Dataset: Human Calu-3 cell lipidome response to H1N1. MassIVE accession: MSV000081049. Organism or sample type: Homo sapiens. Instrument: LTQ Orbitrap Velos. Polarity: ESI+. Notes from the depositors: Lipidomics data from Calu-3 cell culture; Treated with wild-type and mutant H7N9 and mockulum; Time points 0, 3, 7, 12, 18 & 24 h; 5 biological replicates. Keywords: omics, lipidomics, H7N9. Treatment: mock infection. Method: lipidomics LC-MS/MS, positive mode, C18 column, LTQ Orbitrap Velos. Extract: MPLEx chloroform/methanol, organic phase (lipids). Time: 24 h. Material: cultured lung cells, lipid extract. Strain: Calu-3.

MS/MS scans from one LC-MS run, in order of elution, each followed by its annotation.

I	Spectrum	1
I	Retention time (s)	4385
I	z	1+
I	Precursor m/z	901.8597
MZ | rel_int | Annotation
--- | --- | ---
93.070 | 775 | C7H9+
95.086 | 4053 | C7H11+
97.101 | 10000 | C7H13+
107.086 | 1133 | C8H11+
109.101 | 3711 | C8H13+
111.117 | 6211 | C8H15+
121.101 | 1951 | C9H13+
123.117 | 2152 | C9H15+
125.096 | 667 | C8H13O+
125.133 | 1559 | C9H17+
135.117 | 2428 | C10H15+
137.132 | 913 | C10H17+
139.112 | 1384 | C9H15O+
149.132 | 1980 | C11H17+
151.148 | 588 | C11H19+
153.127 | 980 | C10H17O+
163.148 | 1687 | C12H19+
167.143 | 716 | C11H19O+
177.164 | 1003 | C13H21+
181.158 | 724 | C12H21O+
184.073 | 1700 | C9H12O4+•
191.178 | 589 | C14H23+
205.194 | 547 | 
219.210 | 597 | C16H27+
229.216 | 980 | C14H29O2+
239.235 | 510 | 
247.242 | 1565 | C18H31+
257.247 | 5366 | C16H33O2+
265.252 | 1804 | C18H33O+
321.313 | 649 | 
549.494 | 408 | 
577.512 | 559 | 
591.545 | 494 | 
619.597 | 997 | 
645.626 | 619 | 
901.851 | 759 | C59H113O5+ precursor
Call: Ion formula probably C59H113O5+.

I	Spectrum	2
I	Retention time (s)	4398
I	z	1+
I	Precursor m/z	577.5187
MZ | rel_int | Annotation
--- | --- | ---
93.070 | 1129 | C7H9+
95.086 | 9414 | C7H11+
97.101 | 4329 | C7H13+
99.081 | 338 | 
107.086 | 1017 | C8H11+
109.101 | 6709 | C8H13+
111.080 | 352 | 
111.117 | 1898 | C8H15+
121.101 | 3577 | C9H13+
123.117 | 3020 | C9H15+
125.132 | 475 | C9H17+
135.117 | 3398 | C10H15+
137.132 | 1492 | C10H17+
139.111 | 334 | 
149.132 | 1674 | C11H17+
151.148 | 814 | C11H19+
153.127 | 323 | 
163.148 | 646 | C12H19+
165.164 | 688 | C12H21+
221.226 | 386 | C16H29+
239.237 | 1555 | C16H31O+
247.242 | 1333 | C18H31+
265.252 | 2549 | C18H33O+
577.518 | 10000 | C37H69O4+ precursor
Call: The ion is C37H69O4+. Class: Glycerolipids.

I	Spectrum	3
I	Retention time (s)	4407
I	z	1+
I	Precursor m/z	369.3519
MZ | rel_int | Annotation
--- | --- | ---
95.086 | 626 | C7H11+
97.101 | 223 | C7H13+
107.085 | 233 | C8H11+
109.101 | 700 | C8H13+
111.117 | 241 | C8H15+
121.101 | 334 | C9H13+
123.117 | 443 | C9H15+
133.101 | 253 | C10H13+
135.117 | 1169 | C10H15+
137.132 | 186 | C10H17+
147.117 | 1417 | C11H15+
149.132 | 726 | C11H17+
151.148 | 180 | C11H19+
161.132 | 1302 | C12H17+
163.148 | 362 | C12H19+
175.148 | 662 | C13H19+
177.164 | 160 | C13H21+
179.179 | 165 | C13H23+
189.164 | 511 | C14H21+
201.163 | 267 | C15H21+
203.179 | 535 | C15H23+
205.195 | 224 | C15H25+
215.179 | 556 | C16H23+
217.195 | 239 | C16H25+
219.210 | 292 | C16H27+
229.195 | 344 | C17H25+
233.226 | 398 | C17H29+
243.210 | 635 | C18H27+
247.242 | 272 | C18H31+
257.226 | 477 | C19H29+
259.242 | 575 | C19H31+
273.257 | 371 | C20H33+
287.273 | 479 | C21H35+
313.289 | 160 | C23H37+
327.078 | 842 | 
369.351 | 10000 | C27H45+ precursor
Call: The ion is C27H45+. Class: Steroids and steroid derivatives.

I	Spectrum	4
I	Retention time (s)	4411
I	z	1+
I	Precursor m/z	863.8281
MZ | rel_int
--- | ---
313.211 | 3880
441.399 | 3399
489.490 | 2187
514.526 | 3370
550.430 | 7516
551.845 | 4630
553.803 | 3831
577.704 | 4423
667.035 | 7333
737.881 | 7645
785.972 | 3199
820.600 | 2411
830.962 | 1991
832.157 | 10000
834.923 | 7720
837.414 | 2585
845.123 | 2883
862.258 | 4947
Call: Unknown.

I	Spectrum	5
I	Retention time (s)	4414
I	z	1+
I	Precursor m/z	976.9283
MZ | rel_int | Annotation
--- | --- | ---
95.086 | 4836 | C7H11+
97.101 | 2698 | C7H13+
107.086 | 457 | C8H11+
109.101 | 3552 | C8H13+
111.117 | 1676 | C8H15+
121.101 | 1509 | C9H13+
123.117 | 1956 | C9H15+
125.132 | 444 | C9H17+
135.117 | 1432 | C10H15+
137.132 | 1010 | C10H17+
149.132 | 424 | C11H17+
151.148 | 740 | C11H19+
165.163 | 329 | 
239.237 | 1251 | C16H31O+
247.242 | 707 | C18H31+
265.253 | 2264 | C18H33O+
313.273 | 452 | C19H37O3+
563.502 | 2651 | C36H67O4+
577.518 | 9614 | C37H69O4+
591.533 | 4097 | C38H71O4+
605.549 | 813 | C39H73O4+
649.615 | 424 | C42H81O4+
661.618 | 311 | 
663.631 | 1332 | C43H83O4+
675.628 | 1527 | C44H83O4+
677.643 | 10000 | C44H85O4+
689.643 | 1791 | C45H85O4+
691.659 | 2081 | C45H87O4+
703.659 | 9370 | C46H87O4+
705.669 | 577 | 
717.674 | 1156 | C47H89O4+
731.689 | 542 | C48H91O4+
Call: Level 3: TG 59:1 | C62H118O6 | [M+NH4]+.

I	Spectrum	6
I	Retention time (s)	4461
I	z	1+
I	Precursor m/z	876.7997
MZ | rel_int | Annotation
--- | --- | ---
93.070 | 1239 | C7H9+
95.086 | 8833 | C7H11+
97.101 | 3752 | C7H13+
107.085 | 735 | C8H11+
109.101 | 5762 | C8H13+
111.081 | 464 | C7H11O+
111.117 | 1669 | C8H15+
121.101 | 4380 | C9H13+
123.117 | 2344 | C9H15+
125.132 | 486 | C9H17+
135.117 | 3237 | C10H15+
137.132 | 950 | C10H17+
149.132 | 1384 | C11H17+
151.148 | 790 | C11H19+
163.149 | 561 | C12H19+
166.195 | 487 | 
184.073 | 7305 | 
185.076 | 593 | 
192.924 | 404 | 
247.242 | 1622 | C18H31+
265.252 | 3923 | C18H33O+
313.270 | 775 | 
315.090 | 417 | 
339.288 | 906 | C21H39O3+
357.145 | 423 | 
378.661 | 464 | 
442.884 | 433 | 
490.545 | 393 | 
503.362 | 504 | 
549.495 | 478 | 
577.519 | 10000 | C37H69O4+
603.532 | 3718 | 
664.455 | 396 | 
756.956 | 537 | 
777.342 | 441 | 
840.398 | 516 | 
Call: Lipid: TG 52:2 (C55H102O6, [M+NH4]+).

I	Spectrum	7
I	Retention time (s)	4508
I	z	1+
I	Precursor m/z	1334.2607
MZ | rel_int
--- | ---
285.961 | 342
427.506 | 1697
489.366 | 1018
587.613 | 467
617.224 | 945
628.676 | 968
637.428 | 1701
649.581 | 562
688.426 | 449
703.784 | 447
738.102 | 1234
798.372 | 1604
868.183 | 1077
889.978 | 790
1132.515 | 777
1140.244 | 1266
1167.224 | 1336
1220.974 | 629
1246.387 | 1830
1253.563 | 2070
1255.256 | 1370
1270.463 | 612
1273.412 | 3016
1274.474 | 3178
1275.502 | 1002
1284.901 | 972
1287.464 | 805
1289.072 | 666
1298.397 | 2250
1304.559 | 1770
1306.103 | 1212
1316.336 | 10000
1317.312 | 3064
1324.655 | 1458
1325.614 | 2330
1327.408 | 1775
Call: Unassigned.

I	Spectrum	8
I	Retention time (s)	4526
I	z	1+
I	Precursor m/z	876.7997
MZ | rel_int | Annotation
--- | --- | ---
95.086 | 1472 | C7H11+
97.101 | 583 | C7H13+
109.101 | 882 | C8H13+
111.117 | 382 | 
121.101 | 771 | C9H13+
123.117 | 646 | C9H15+
135.117 | 575 | C10H15+
184.073 | 3110 | 
239.237 | 494 | C16H31O+
265.252 | 1420 | C18H33O+
339.288 | 319 | 
549.487 | 306 | 
575.503 | 406 | C37H67O4+
577.518 | 10000 | C37H69O4+
603.533 | 4583 | C39H71O4+
605.548 | 363 | 
Call: Lipid: TG 52:2 (C55H102O6, [M+NH4]+).

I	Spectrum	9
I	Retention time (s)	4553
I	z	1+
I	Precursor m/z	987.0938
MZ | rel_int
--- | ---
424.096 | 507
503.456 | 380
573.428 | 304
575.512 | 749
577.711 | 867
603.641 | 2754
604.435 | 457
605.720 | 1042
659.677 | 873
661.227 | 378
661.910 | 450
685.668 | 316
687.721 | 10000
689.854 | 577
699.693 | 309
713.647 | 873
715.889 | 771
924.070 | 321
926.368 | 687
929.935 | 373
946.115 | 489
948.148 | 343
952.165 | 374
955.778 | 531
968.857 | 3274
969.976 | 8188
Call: Unknown.

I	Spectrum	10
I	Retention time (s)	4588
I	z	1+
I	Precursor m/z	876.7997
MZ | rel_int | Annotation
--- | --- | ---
95.085 | 1520 | C7H11+
97.101 | 815 | C7H13+
109.101 | 895 | C8H13+
111.116 | 410 | C8H15+
121.101 | 636 | C9H13+
123.117 | 591 | C9H15+
135.117 | 727 | C10H15+
146.982 | 409 | 
149.132 | 525 | C11H17+
184.073 | 4153 | 
186.078 | 330 | 
239.236 | 593 | 
247.241 | 399 | 
265.252 | 1580 | C18H33O+
339.291 | 316 | 
549.485 | 316 | 
575.505 | 343 | 
576.511 | 394 | 
577.518 | 10000 | C37H69O4+
603.533 | 4565 | C39H71O4+
605.543 | 403 | 
817.607 | 448 | 
Call: Level 3: TG 52:2 | C55H102O6 | [M+NH4]+.

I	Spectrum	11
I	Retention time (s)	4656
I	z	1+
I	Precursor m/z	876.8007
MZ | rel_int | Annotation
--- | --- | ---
93.070 | 938 | C7H9+
95.086 | 4895 | C7H11+
97.101 | 2258 | C7H13+
107.086 | 531 | C8H11+
109.101 | 2411 | C8H13+
111.117 | 892 | C8H15+
121.101 | 2649 | C9H13+
123.116 | 1768 | C9H15+
124.999 | 659 | 
135.117 | 2559 | C10H15+
137.132 | 790 | C10H17+
146.982 | 2146 | 
149.133 | 1074 | C11H17+
151.027 | 480 | 
176.804 | 379 | 
184.073 | 10000 | 
204.030 | 525 | 
239.237 | 795 | C16H31O+
247.243 | 833 | C18H31+
256.312 | 414 | 
262.735 | 407 | 
265.252 | 1531 | C18H33O+
309.255 | 437 | 
338.871 | 531 | 
431.388 | 467 | C29H51O2+
441.002 | 396 | 
504.879 | 607 | 
528.580 | 471 | 
548.653 | 449 | 
577.518 | 5791 | C37H69O4+
603.534 | 2457 | C39H71O4+
721.429 | 423 | 
859.961 | 416 | 
861.658 | 492 | 
Call: [M+NH4]+ of TG 52:2, C55H102O6 (rule-based lipid annotation). Only the total of carbons and double bonds is known.

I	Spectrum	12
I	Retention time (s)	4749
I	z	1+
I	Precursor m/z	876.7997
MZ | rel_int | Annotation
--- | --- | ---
95.086 | 1722 | C7H11+
97.101 | 1010 | C7H13+
109.101 | 1281 | C8H13+
111.117 | 455 | C8H15+
121.101 | 1016 | C9H13+
123.117 | 1008 | C9H15+
135.117 | 822 | C10H15+
137.133 | 354 | 
146.982 | 2469 | 
149.133 | 557 | C11H17+
184.073 | 7002 | 
185.077 | 678 | 
239.237 | 706 | C16H31O+
247.241 | 355 | 
265.252 | 1866 | C18H33O+
577.518 | 10000 | C37H69O4+
603.534 | 3955 | C39H71O4+
671.636 | 798 | C45H83O3+
693.614 | 813 | 
817.609 | 1451 | 
Call: [M+NH4]+ of TG 52:2, C55H102O6 (rule-based lipid annotation). Sum composition; the individual chains are not resolved.

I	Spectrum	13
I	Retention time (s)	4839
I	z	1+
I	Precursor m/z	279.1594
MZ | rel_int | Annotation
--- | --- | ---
95.086 | 2282 | C7H11+
106.858 | 631 | 
107.086 | 961 | C8H11+
109.101 | 3202 | C8H13+
113.036 | 618 | 
121.101 | 1442 | C9H13+
123.080 | 1582 | C8H11O+
123.092 | 1075 | 
123.117 | 1828 | C9H15+
133.100 | 791 | C10H13+
135.081 | 775 | C9H11O+
135.116 | 1472 | C10H15+
137.096 | 1737 | C9H13O+
147.117 | 733 | C11H15+
149.023 | 10000 | C8H5O3+
149.097 | 857 | C10H13O+
149.133 | 920 | C11H17+
151.101 | 615 | 
159.117 | 1247 | C12H15+
176.112 | 758 | 
178.118 | 643 | 
201.046 | 2497 | 
205.972 | 1499 | 
206.973 | 1381 | 
207.976 | 918 | 
218.908 | 1308 | 
219.039 | 2290 | 
219.137 | 855 | C14H19O2+
219.208 | 691 | 
221.007 | 741 | 
222.977 | 2136 | 
223.976 | 858 | 
224.978 | 1246 | 
233.150 | 748 | 
261.165 | 1509 | 
261.220 | 2110 | 
Call: The ion is C16H23O4+. Class: Benzene and substituted derivatives.

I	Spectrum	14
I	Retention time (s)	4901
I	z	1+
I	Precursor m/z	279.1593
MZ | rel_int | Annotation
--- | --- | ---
95.086 | 3177 | C7H11+
97.065 | 1166 | C6H9O+
107.086 | 2333 | C8H11+
109.101 | 3184 | C8H13+
121.101 | 1574 | C9H13+
123.080 | 1731 | C8H11O+
123.092 | 1502 | 
123.116 | 2137 | C9H15+
130.088 | 1168 | 
135.080 | 1130 | C9H11O+
135.117 | 1440 | C10H15+
137.096 | 1402 | C9H13O+
137.133 | 1148 | C10H17+
139.110 | 1002 | 
147.117 | 1486 | C11H15+
149.023 | 10000 | C8H5O3+
149.133 | 1138 | C11H17+
151.150 | 886 | 
153.091 | 1097 | C9H13O2+
159.116 | 1474 | C12H15+
164.160 | 907 | 
173.131 | 997 | 
191.105 | 1150 | 
201.046 | 5671 | 
202.050 | 1042 | 
205.973 | 3801 | 
206.972 | 1607 | 
207.970 | 1701 | 
218.907 | 1469 | 
219.055 | 3597 | 
222.977 | 2984 | 
223.978 | 1832 | 
224.980 | 1753 | 
235.075 | 999 | 
261.163 | 3131 | 
261.206 | 1543 | 
Call: The ion is C16H23O4+.
Candidates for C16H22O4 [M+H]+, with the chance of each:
  Octyl hydrogen phthalate, CCCCCCCCOC(=O)c1ccccc1C(=O)O (0.07)
  Diisobutyl phthalate, CC(C)COC(=O)c1ccccc1C(=O)OCC(C)C (0.03)
  something else (0.90)

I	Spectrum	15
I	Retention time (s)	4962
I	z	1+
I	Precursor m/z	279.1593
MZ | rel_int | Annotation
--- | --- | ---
95.086 | 2548 | C7H11+
97.065 | 966 | C6H9O+
107.086 | 1008 | C8H11+
109.101 | 2677 | C8H13+
116.968 | 966 | 
121.101 | 2809 | C9H13+
123.081 | 1407 | C8H11O+
123.093 | 1127 | 
123.116 | 1832 | C9H15+
135.116 | 1672 | C10H15+
137.095 | 1591 | 
137.132 | 1193 | C10H17+
149.023 | 10000 | C8H5O3+
149.132 | 773 | C11H17+
151.147 | 890 | C11H19+
161.133 | 1198 | C12H17+
164.108 | 779 | 
191.105 | 1121 | 
201.046 | 6466 | 
205.974 | 3717 | 
206.971 | 1088 | 
207.974 | 826 | 
219.056 | 2675 | 
221.119 | 896 | 
222.976 | 4021 | 
223.068 | 782 | 
223.976 | 1301 | 
261.164 | 1398 | 
261.214 | 1062 | 
Call: The ion is C16H23O4+.
Candidates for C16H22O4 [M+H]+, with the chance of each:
  Dibutyl phthalate, CCCCOC(=O)c1ccccc1C(=O)OCCCC (0.10)
  Octyl hydrogen phthalate, CCCCCCCCOC(=O)c1ccccc1C(=O)O (0.04)
  something else (0.86)

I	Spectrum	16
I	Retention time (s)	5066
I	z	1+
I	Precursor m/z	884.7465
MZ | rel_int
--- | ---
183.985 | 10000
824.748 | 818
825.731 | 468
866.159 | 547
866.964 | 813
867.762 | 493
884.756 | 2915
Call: No confident match or formula.

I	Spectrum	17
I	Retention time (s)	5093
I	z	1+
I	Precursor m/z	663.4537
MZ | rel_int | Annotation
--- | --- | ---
439.203 | 1339 | C26H32O4P+
495.266 | 10000 | C30H40O4P+
551.328 | 7251 | C34H48O4P+
607.390 | 1927 | C38H56O4P+
Call: C42H63O4P, seen as [M+H]+. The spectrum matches Tris(2,4-di-tert-butylphenyl)phosphate, CC(C)(C)c1ccc(OP(=O)(Oc2ccc(C(C)(C)C)cc2C(C)(C)C)Oc2ccc(C(C)(C)C)cc2C(C)(C)C)c(C(C)(C)C)c1 (MSI level 2). Compound class: Organic acids and derivatives / Organic phosphoric acids and derivatives.

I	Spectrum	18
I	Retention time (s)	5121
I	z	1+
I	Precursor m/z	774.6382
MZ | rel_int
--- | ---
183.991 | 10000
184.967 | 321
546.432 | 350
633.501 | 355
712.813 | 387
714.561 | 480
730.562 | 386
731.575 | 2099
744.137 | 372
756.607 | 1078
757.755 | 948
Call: Unknown.
